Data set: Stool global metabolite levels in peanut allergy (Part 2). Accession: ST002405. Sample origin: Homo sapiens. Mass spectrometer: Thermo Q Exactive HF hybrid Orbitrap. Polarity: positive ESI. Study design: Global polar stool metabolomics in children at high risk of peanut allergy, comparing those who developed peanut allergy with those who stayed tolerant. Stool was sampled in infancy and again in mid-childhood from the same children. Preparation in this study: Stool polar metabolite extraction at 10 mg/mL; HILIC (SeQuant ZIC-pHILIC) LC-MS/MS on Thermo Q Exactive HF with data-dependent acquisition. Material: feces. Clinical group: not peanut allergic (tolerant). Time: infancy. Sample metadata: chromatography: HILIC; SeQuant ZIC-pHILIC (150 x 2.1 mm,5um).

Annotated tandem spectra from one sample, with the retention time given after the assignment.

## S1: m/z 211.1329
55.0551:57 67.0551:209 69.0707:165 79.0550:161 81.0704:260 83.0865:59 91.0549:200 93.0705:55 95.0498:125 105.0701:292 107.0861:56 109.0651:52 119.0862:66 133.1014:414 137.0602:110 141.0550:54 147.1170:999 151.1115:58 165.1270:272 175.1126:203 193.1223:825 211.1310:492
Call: Peaks explained: 193.1223 C12H17O2+, 147.1170 C11H15+, 133.1014 C10H13+, 105.0701 C8H9+. The ion is C12H19O3+. RT 3.6 min.

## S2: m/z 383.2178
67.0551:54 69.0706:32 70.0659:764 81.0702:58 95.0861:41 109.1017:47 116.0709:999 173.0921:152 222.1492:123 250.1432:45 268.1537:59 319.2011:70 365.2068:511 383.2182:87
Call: Main product ions: 116.0709 C5H10NO2+, 70.0659 C4H8N+. Tentative composition C19H31N2O6+. RT 3.6 min.

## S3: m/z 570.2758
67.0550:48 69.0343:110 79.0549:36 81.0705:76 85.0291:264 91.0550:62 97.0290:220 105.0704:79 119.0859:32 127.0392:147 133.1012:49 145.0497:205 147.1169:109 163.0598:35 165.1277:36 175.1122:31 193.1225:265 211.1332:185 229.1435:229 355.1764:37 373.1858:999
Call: Peaks explained: 373.1858 C18H29O8+, 229.1435 C12H21O4+, 193.1225 C12H17O2+, 85.0291 C4H5O2+. Likely formula C24H40O14 ([M+NH4]+, ion C24H44NO14+). RT 3.6 min.

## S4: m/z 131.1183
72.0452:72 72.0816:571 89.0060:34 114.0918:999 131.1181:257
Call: Peaks explained: 114.0918 C6H12NO+, 72.0816 C4H10N+, 72.0452 C3H6NO+. Likely formula C6H14N2O ([M+H]+, ion C6H15N2O+). RT 3.9 min.
Structure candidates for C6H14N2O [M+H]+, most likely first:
- N-acetylputrescine, CC(=O)NCCCCN 0.49
- none of these 0.51

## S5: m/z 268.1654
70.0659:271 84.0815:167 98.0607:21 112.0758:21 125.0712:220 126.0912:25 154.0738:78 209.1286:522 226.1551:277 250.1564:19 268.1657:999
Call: Fragment formulas: 226.1551 C11H20N3O2+, 209.1286 C11H17N2O2+, 70.0659 C4H8N+. Likely formula C13H21N3O3 ([M+H]+, ion C13H22N3O3+). Class: Carboxylic acids and derivatives. RT 3.7 min.
Structure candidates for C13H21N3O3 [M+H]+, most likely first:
- CC(=O)NCCCCC1NC(=O)C2CCCN2C1=O (in silico) 0.21
- none of these 0.79

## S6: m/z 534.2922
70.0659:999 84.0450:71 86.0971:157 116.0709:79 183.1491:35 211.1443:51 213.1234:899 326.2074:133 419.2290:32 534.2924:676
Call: Assigned ions: 213.1234 C10H17N2O3+, 86.0971 C5H12N+, 70.0659 C4H8N+. Likely formula C26H39N5O7 ([M+H]+, ion C26H40N5O7+). RT 3.7 min.

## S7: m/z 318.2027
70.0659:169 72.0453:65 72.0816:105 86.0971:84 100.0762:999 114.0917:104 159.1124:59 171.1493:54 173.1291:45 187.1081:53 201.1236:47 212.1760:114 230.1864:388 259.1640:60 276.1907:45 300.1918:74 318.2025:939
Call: Fragments: 230.1864 C11H24N3O2+, 100.0762 C5H10NO+, 70.0659 C4H8N+. The ion is C14H28N3O5+. RT 4.5 min.

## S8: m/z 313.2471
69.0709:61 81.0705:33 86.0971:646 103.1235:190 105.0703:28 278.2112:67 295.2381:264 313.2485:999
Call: Fragment formulas: 295.2381 C17H31N2O2+, 103.1235 C5H15N2+, 86.0971 C5H12N+. The ion is C17H33N2O3+. RT 4.4 min.

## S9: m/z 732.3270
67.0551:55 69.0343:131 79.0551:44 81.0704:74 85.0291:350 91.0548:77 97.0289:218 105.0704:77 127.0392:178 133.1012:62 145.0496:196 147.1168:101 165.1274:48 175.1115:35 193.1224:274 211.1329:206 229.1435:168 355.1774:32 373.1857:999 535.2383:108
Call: Main product ions: 373.1857 C18H29O8+, 193.1224 C12H17O2+, 97.0289 C5H5O2+, 85.0291 C4H5O2+. Likely formula C30H50O19 ([M+NH4]+, ion C30H54NO19+). RT 3.8 min.

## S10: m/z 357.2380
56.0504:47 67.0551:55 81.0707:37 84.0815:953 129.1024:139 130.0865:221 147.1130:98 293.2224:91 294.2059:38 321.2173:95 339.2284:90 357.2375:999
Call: Peaks explained: 130.0865 C6H12NO2+, 129.1024 C6H13N2O+, 84.0815 C5H10N+. Level 3: related to FA 12:2 amide of lysine, with +O2 (+31.9898 Da). Likely C18H32N2O5, observed as [M+H]+. Likely change: two more oxygens. Treat the relationship as a lead only. RT 3.6 min.

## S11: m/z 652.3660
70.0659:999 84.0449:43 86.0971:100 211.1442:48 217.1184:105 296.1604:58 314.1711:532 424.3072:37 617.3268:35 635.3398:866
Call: Fragment formulas: 635.3398 C30H47N6O9+, 314.1711 C14H24N3O5+, 296.1604 C14H22N3O4+, 217.1184 C9H17N2O4+, 86.0971 C5H12N+, 70.0659 C4H8N+. Likely formula C30H46N6O9 ([M+NH4]+, ion C30H50N7O9+). RT 3.6 min.
Structure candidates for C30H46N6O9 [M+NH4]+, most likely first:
- CC(C)CC(NC(=O)C1CCCN1C(=O)C1CCC(=O)N1)C(=O)N1CCCC1C(=O)N1CCCC1C(=O)NC(C(=O)O)C(C)O (in silico) 0.07
- CCC(C)C(NC(=O)C1CCCN1C(=O)C1CCC(=O)N1)C(=O)N1CCCC1C(=O)N1CCCC1C(=O)NC(C(=O)O)C(C)O (in silico) 0.03
- none of these 0.90

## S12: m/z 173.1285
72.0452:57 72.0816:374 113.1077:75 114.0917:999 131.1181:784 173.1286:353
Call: Neutral losses: C2H2O (ketene) to 131.1181. Level 2: N-(4-acetamidobutyl)acetamide | C8H16N2O2 | [M+H]+ | N(CCCCNC(C)=O)C(C)=O. RT 3.7 min.

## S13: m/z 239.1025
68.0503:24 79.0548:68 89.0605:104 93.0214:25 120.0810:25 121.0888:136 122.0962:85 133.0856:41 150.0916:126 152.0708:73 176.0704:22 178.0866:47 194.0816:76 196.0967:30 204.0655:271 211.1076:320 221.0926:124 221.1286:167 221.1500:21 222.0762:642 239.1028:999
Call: Peaks explained: 222.0762 C11H12NO4+, 221.0926 C11H13N2O3+, 211.1076 C10H15N2O3+, 204.0655 C11H10NO3+, 150.0916 C9H12NO+, 89.0605 C4H9O2+. The ion is C11H15N2O4+. RT 3.9 min.

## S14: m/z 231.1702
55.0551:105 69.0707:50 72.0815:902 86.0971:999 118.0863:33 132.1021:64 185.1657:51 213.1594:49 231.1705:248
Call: Main product ions: 86.0971 C5H12N+, 72.0815 C4H10N+, 55.0551 C4H7+. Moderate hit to ValylIsoleucine, CCC(C)C(NC(=O)C(N)C(C)C)C(=O)O; C11H22N2O3 as [M+H]+. The formula is firmer than the structure. Ambiguous: Leucylvaline (CC(C)CC(N)C(=O)NC(C(=O)O)C(C)C) fits too. RT 3.6 min.

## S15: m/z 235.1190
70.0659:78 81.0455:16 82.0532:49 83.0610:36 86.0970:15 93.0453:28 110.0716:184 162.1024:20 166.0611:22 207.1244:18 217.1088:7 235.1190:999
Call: Peaks explained: 110.0716 C5H8N3+, 83.0610 C4H7N2+, 70.0659 C4H8N+. C11H14N4O2, seen as [M+H]+. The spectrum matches Cyclo(his-pro), O=C1C(Cc2cnc[nH]2)NC(=O)C2CCCN12 (MSI level 2). RT 4.5 min.

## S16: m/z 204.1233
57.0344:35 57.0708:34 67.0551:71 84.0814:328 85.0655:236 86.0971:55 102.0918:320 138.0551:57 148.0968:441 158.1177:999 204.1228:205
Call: Assigned ions: 158.1177 C8H16NO2+, 148.0968 C6H14NO3+. The ion is C9H18NO4+. RT 4.4 min.

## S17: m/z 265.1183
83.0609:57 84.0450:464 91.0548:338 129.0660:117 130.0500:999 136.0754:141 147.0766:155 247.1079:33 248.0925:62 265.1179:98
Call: Fragments: 130.0500 C5H8NO3+, 91.0548 C7H7+, 84.0450 C4H6NO+. C13H16N2O4, seen as [M+H]+. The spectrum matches Phenylacetylglutamine, N=C(O)CCC(N=C(O)Cc1ccccc1)C(=O)O (MSI level 2). A positional isomer or stereoisomer could give the same spectrum. RT 4.5 min.

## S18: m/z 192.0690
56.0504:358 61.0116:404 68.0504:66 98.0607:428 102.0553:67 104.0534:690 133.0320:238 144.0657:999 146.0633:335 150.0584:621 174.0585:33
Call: Main product ions: 150.0584 C5H12NO2S+, 144.0657 C6H10NO3+, 104.0534 C4H10NS+. Neutral formula C7H13NO3S ([M+H]+); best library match N-acetyl-dl-methionine, SMILES CSCCC(NC(C)=O)C(=O)O. Ambiguous: CCCC(=O)NC(CS)C(=O)O fits too. RT 4.3 min.
